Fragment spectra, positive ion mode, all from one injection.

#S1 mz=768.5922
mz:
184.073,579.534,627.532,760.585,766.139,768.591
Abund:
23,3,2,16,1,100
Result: Lipid: PC O-36:4 (C44H82NO7P, [M+H]+). Elutes at 401 s.
Peak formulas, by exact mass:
  768.591: C44H83NO7P+ precursor
  627.532: C41H71O4+
  579.534: C37H71O4+
  184.073: C5H15NO4P+

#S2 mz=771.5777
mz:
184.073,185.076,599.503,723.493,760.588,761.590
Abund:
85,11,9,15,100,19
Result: No annotation. Elutes at 404 s.

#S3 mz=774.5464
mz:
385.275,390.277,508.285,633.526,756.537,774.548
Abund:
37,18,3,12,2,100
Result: C45H77NO7P+; most likely C45H76NO7P as [M+H]+. No structure assigned. Elutes at 404 s.
Peak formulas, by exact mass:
  774.548: C45H77NO7P+ precursor
  756.537: C45H75NO6P+ loss of H2O
  633.526: C43H69O3+
  508.285: C27H43NO6P+
  385.275: C25H37O3+

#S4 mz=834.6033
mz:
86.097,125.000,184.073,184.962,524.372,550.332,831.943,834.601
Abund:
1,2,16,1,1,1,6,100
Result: Lipid: PC 40:6 (C48H84NO8P, [M+H]+). Elutes at 407 s.
Peak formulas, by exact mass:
  834.601: C48H85NO8P+ precursor
  550.332: C30H49NO6P+
  184.073: C5H15NO4P+
  125.000: C2H6O4P+
  86.097: C5H12N+

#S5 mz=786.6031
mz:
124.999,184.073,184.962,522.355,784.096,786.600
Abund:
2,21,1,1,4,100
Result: Lipid: PC 36:2 (C44H84NO8P, [M+H]+). Elutes at 408 s.
Peak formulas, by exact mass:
  786.600: C44H85NO8P+ precursor
  522.355: C26H53NO7P+
  184.073: C5H15NO4P+
  124.999: C2H6O4P+

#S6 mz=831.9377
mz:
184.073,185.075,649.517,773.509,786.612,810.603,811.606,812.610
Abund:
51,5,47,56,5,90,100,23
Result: Not annotated. Elutes at 408 s.

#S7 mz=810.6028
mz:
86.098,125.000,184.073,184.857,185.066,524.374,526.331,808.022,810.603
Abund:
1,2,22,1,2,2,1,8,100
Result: phosphatidylcholine; PC 38:4; C46H84NO8P; [M+H]+. Only the total of carbons and double bonds is known. May be an in-source fragment of S6. Elutes at 411 s.
Peak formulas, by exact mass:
  810.603: C46H85NO8P+ precursor
  526.331: C28H49NO6P+
  524.374: C26H55NO7P+
  184.073: C5H15NO4P+
  125.000: C2H6O4P+
  86.098: C5H12N+

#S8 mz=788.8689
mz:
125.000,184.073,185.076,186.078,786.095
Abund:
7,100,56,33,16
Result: No confident match or formula. Elutes at 416 s.

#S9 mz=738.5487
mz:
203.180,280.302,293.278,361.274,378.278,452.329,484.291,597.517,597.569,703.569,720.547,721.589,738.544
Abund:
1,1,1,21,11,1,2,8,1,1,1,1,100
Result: C42H77NO7P+; most likely C42H76NO7P as [M+H]+. No structure assigned. Elutes at 418 s.
Peak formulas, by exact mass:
  738.544: C42H77NO7P+ precursor
  452.329: C26H47NO3P+
  361.274: C23H37O3+
  280.302: C19H38N+
  203.180: C15H23+

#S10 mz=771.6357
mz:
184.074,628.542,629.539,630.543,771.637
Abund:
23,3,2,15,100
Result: Level 3: SM 39:2;O2 | C44H87N2O6P | [M+H]+. Only the total of carbons and double bonds is known. Elutes at 418 s.
Peak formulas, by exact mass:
  771.637: C44H88N2O6P+ precursor
  628.542: C37H75NO4P+
  184.074: C5H15NO4P+

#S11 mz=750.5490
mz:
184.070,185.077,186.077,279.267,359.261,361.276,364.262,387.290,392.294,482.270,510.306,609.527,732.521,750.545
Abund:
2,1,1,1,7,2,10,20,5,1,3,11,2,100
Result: The ion is C43H77NO7P+. Elutes at 421 s.
Peak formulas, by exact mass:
  750.545: C43H77NO7P+ precursor
  609.527: C41H69O3+
  387.290: C25H39O3+
  279.267: C19H35O+
  186.077: C8H12NO4+

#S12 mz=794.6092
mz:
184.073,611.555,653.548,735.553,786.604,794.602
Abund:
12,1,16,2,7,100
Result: Level 3: PC O-38:5 | C46H84NO7P | [M+H]+. Only the total of carbons and double bonds is known. Elutes at 421 s.
Peak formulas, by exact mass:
  794.602: C46H85NO7P+ precursor
  184.073: C5H15NO4P+

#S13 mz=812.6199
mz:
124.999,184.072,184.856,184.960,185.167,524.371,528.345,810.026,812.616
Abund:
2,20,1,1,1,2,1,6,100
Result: PC 38:3, C46H86NO8P, [M+H]+; phosphatidylcholine by its class-specific fragments. Elutes at 424 s.
Peak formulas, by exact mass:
  812.616: C46H87NO8P+ precursor
  528.345: C28H51NO6P+
  524.371: C26H55NO7P+
  184.072: C5H15NO4P+
  124.999: C2H6O4P+

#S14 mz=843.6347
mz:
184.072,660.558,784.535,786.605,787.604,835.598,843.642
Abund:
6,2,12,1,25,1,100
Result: Unknown. Elutes at 425 s.

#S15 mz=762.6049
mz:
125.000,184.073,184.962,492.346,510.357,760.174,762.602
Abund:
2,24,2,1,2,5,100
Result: PC 34:0, C42H84NO8P, [M+H]+; phosphatidylcholine by its class-specific fragments. Sum composition; the individual chains are not resolved. Elutes at 429 s.
Peak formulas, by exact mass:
  762.602: C42H85NO8P+ precursor
  510.357: C25H53NO7P+
  492.346: C25H51NO6P+
  184.073: C5H15NO4P+
  125.000: C2H6O4P+

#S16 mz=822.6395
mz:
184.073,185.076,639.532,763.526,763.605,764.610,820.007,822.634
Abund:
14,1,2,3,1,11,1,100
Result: ether phosphatidylcholine; PC O-40:5; C48H88NO7P; [M+H]+. Elutes at 429 s.
Peak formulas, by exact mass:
  822.634: C48H89NO7P+ precursor
  763.605: C46H84O6P+ loss of C2H5NO
  184.073: C5H15NO4P+

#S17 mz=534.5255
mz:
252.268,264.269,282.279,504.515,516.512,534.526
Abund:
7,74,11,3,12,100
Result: The ion is C35H68NO2+. Likely class: Sphingolipids. Elutes at 430 s.
Peak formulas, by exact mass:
  534.526: C35H68NO2+ precursor
  516.512: C35H66NO+ loss of H2O
  504.515: C34H66NO+ loss of CH2O
  282.279: C18H36NO+
  264.269: C18H34N+
  252.268: C17H34N+

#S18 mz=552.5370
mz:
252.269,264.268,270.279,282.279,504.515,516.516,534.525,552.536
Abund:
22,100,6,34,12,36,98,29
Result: Lipid: Cer 18:1;O2/17:0 (C35H69NO3, [M+H]+). Double-bond positions are not determined. Elutes at 431 s.
Peak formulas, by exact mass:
  552.536: C35H70NO3+ precursor
  534.525: C35H68NO2+ loss of H2O
  516.516: C35H66NO+ loss of 2 H2O
  504.515: C34H66NO+ loss of CH4O2
  282.279: C18H36NO+
  270.279: C17H36NO+
  264.268: C18H34N+
  252.269: C17H34N+

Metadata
Sample origin: Mus musculus
Sample: time: 16 weeks of age; treatment: high-fat diet plus streptozotocin; material: plasma; strain: C57BL/6
Data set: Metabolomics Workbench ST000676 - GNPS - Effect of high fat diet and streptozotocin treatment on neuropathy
